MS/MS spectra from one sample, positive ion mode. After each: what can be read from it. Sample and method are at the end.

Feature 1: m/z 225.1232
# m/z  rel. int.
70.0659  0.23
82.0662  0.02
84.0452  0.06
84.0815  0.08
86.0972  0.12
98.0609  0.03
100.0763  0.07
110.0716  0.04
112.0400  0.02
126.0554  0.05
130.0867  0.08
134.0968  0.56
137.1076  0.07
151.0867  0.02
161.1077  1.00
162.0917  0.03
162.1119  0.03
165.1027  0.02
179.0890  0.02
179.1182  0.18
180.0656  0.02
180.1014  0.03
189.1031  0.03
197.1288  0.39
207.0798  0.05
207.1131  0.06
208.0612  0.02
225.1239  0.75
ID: The ion is C11H17N2O3+. Confidence 0.92. Eluted at 411 s.

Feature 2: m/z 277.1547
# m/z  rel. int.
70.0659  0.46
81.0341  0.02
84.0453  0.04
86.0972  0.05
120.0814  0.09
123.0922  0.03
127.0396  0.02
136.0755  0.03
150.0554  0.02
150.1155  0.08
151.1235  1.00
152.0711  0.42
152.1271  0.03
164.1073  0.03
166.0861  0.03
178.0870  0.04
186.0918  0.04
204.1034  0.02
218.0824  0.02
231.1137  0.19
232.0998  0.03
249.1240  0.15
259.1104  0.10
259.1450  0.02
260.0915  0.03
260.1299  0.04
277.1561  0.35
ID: C15H21N2O3+; most likely C15H20N2O3 as [M+H]+. No structure assigned. Confidence 0.86. Eluted at 415 s.

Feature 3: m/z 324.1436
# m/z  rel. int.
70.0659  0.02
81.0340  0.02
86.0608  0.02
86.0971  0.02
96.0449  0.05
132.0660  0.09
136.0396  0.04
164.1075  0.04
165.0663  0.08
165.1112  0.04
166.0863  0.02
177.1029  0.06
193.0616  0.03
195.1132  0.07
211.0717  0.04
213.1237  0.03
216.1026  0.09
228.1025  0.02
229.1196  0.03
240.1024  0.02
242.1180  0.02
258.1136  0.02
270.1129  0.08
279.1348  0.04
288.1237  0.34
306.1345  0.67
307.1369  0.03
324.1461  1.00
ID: C16H22NO6+; most likely C16H21NO6 as [M+H]+. No structure assigned. Confidence 0.82. Eluted at 411 s.

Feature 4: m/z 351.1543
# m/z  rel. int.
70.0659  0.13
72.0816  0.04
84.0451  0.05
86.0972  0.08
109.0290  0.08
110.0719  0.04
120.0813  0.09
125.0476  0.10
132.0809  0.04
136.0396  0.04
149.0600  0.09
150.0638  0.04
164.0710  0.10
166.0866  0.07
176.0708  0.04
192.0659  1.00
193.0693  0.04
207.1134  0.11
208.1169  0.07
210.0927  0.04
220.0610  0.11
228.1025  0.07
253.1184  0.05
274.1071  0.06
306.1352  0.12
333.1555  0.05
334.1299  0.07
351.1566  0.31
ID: Ion formula probably C17H23N2O6+. Confidence 0.84. Eluted at 413 s.

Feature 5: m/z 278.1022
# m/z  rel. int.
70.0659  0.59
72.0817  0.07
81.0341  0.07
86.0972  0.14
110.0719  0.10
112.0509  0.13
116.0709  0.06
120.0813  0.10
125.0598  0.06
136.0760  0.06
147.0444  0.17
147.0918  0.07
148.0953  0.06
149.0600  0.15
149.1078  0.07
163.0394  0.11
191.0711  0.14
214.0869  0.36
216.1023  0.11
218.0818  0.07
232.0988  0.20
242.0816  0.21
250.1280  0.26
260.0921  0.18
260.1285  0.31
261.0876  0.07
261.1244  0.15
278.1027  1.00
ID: The ion is C14H16NO5+. Confidence 0.97. Eluted at 409 s.

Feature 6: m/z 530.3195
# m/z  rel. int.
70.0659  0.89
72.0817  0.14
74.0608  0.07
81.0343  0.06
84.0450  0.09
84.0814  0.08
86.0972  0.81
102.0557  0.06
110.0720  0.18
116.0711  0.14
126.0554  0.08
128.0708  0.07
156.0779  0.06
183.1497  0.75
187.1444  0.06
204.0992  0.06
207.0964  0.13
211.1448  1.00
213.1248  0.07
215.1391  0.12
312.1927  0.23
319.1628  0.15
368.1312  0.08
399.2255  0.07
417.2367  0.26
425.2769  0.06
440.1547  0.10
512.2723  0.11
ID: C24H44N5O8+; most likely C24H43N5O8 as [M+H]+. No structure assigned. Class: Polypeptides. Confidence 0.99. Eluted at 410 s.

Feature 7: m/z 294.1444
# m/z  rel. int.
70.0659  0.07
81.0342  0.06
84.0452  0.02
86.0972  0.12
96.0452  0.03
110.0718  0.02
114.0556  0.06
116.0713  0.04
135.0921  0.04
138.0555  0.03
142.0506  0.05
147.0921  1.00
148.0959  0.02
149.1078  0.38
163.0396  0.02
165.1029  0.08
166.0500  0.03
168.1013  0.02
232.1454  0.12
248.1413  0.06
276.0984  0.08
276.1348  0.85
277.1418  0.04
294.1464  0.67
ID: The ion is C14H20N3O4+. Class: Carboxylic acids and derivatives. Confidence 0.98. Eluted at 414 s.

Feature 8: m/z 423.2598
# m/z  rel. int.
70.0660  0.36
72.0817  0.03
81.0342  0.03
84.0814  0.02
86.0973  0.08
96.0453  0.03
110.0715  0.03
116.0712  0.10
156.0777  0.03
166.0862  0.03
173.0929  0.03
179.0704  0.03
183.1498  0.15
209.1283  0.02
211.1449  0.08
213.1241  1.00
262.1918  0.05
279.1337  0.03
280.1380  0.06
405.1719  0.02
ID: C21H35N4O5+; most likely C21H34N4O5 as [M+H]+. No structure assigned. Class: Polypeptides. Confidence 0.99. Eluted at 415 s.

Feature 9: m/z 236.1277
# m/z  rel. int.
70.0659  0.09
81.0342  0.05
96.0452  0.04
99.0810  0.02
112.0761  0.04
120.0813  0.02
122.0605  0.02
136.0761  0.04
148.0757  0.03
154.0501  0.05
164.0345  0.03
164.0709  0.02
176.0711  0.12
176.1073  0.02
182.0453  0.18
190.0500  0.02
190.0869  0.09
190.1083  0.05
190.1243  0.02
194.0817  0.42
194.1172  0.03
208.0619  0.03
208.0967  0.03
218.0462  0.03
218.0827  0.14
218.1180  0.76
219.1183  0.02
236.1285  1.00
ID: C13H18NO3+; most likely C13H17NO3 as [M+H]+. No structure assigned. Confidence 0.85. Eluted at 412 s.

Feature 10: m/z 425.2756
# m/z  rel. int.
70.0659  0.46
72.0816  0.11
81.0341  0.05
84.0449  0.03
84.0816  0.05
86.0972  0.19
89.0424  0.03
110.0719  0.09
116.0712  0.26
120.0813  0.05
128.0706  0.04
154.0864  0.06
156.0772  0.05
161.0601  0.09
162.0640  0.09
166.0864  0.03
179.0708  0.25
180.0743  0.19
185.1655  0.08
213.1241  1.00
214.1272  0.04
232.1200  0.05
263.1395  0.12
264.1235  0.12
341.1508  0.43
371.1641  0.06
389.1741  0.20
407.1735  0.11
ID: C21H37N4O5+; most likely C21H36N4O5 as [M+H]+. No structure assigned. Confidence 0.99. Eluted at 412 s.

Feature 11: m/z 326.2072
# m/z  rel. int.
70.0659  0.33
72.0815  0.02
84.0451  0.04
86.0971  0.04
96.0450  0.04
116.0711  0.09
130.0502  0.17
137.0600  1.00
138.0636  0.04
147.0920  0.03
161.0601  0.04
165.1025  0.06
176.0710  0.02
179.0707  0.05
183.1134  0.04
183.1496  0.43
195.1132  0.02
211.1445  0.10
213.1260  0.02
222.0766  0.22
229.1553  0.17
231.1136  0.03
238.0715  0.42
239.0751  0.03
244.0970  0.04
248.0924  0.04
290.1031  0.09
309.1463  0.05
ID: C16H28N3O4+; most likely C16H27N3O4 as [M+H]+. No structure assigned. Confidence 1.00. Eluted at 409 s.

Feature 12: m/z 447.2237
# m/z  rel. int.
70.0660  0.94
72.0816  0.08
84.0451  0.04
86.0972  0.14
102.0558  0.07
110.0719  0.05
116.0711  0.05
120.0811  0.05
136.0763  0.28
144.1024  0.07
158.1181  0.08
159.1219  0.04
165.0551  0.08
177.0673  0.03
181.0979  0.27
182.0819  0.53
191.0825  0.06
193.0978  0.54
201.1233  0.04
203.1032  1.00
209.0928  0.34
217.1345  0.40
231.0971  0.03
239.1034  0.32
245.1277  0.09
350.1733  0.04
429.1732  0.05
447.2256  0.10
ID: C22H31N4O6+; most likely C22H30N4O6 as [M+H]+. No structure assigned. Class: Polypeptides. Confidence 0.97. Eluted at 414 s.

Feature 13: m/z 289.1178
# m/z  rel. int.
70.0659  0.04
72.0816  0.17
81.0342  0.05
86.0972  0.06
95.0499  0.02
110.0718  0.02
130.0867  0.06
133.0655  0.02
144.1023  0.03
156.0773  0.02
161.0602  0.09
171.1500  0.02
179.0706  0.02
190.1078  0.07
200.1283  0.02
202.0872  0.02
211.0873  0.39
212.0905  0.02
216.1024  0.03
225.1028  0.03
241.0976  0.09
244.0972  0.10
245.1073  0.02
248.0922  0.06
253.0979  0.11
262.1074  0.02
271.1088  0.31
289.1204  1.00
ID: C15H17N2O4+; most likely C15H16N2O4 as [M+H]+. No structure assigned. Confidence 0.85. Eluted at 413 s.
Possible structures for C15H16N2O4 [M+H]+ (probability): Apaziquone, Cn1c(C=CCO)c(CO)c2c1C(=O)C=C(N1CC1)C2=O, p=49% | OCC(O)C(O)C(O)c1nccc2c1[nH]c1ccccc12 (in silico), p=8% | something else, p=43%

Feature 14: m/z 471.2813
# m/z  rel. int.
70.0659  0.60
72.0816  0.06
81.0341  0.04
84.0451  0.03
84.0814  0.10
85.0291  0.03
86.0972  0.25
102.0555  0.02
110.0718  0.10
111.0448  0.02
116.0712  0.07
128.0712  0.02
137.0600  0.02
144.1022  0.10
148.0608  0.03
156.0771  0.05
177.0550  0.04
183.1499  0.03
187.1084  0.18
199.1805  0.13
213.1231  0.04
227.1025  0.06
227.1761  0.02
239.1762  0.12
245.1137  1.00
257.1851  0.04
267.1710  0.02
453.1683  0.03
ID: C22H39N4O7+; most likely C22H38N4O7 as [M+H]+. No structure assigned. Class: Polypeptides. Confidence 0.99. Eluted at 408 s.

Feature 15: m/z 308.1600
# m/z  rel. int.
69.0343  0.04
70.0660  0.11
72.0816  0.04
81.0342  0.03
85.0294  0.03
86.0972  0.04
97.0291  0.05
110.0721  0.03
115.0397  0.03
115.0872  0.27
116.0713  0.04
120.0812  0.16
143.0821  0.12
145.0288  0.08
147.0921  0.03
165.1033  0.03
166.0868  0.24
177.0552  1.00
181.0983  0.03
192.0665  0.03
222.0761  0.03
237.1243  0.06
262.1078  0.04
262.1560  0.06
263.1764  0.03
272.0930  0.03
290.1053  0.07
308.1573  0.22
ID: C15H22N3O4+; most likely C15H21N3O4 as [M+H]+. No structure assigned. Confidence 0.96. Eluted at 416 s.

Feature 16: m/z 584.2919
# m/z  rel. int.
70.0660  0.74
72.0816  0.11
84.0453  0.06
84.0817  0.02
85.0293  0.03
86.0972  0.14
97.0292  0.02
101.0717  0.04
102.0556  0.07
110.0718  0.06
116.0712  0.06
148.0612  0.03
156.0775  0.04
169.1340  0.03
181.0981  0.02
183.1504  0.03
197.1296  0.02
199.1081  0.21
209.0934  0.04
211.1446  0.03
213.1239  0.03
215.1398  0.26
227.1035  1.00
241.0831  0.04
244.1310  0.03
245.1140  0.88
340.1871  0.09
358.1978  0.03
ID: C26H42N5O10+; most likely C26H41N5O10 as [M+H]+. No structure assigned. Class: Polypeptides. Confidence 0.96. Eluted at 414 s.

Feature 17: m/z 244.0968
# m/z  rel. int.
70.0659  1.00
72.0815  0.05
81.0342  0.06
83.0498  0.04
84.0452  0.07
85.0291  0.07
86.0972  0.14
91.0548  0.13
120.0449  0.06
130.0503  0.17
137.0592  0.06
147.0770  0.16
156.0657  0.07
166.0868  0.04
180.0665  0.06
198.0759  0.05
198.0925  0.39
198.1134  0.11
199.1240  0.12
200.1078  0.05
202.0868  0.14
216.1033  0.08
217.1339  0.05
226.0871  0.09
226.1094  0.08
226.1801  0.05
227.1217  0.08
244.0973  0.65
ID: The ion is C14H14NO3+. Confidence 0.97. Eluted at 408 s.

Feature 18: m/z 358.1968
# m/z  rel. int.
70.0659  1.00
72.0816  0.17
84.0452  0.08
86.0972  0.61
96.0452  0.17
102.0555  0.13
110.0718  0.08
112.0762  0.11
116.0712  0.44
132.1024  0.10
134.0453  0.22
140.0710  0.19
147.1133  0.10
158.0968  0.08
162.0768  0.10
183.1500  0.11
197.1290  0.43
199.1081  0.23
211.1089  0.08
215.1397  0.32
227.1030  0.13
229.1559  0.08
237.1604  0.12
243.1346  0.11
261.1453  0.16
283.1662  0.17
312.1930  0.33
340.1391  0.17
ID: C16H28N3O6+; most likely C16H27N3O6 as [M+H]+. No structure assigned. Confidence 0.98. Eluted at 414 s.

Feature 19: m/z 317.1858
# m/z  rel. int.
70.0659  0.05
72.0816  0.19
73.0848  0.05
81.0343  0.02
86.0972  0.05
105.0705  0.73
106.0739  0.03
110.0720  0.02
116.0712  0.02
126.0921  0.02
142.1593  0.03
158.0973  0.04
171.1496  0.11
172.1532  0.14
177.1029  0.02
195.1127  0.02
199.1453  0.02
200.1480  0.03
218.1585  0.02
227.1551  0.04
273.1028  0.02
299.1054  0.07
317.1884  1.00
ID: Best formula C18H24N2O3 as [M+H]+; not identified further. Eluted at 410 s.

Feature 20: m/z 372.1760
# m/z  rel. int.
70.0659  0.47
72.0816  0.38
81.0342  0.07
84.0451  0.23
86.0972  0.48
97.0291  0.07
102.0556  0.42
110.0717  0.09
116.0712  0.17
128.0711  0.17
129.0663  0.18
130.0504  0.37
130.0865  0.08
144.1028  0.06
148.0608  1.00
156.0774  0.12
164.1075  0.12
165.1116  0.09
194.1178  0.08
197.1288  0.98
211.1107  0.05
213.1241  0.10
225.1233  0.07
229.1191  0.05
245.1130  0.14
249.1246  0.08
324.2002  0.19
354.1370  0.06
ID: C16H26N3O7+; most likely C16H25N3O7 as [M+H]+. No structure assigned. Confidence 0.97. Eluted at 416 s.

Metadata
Source given for the study: cereal vinegar sediment (food)
Mass spectrometer: Q Exactive HF-X
Sample metadata: extract: 80% methanol; method: positive mode, HSS T3, Q Exactive HF-X; material: cereal vinegar sediment
Dataset: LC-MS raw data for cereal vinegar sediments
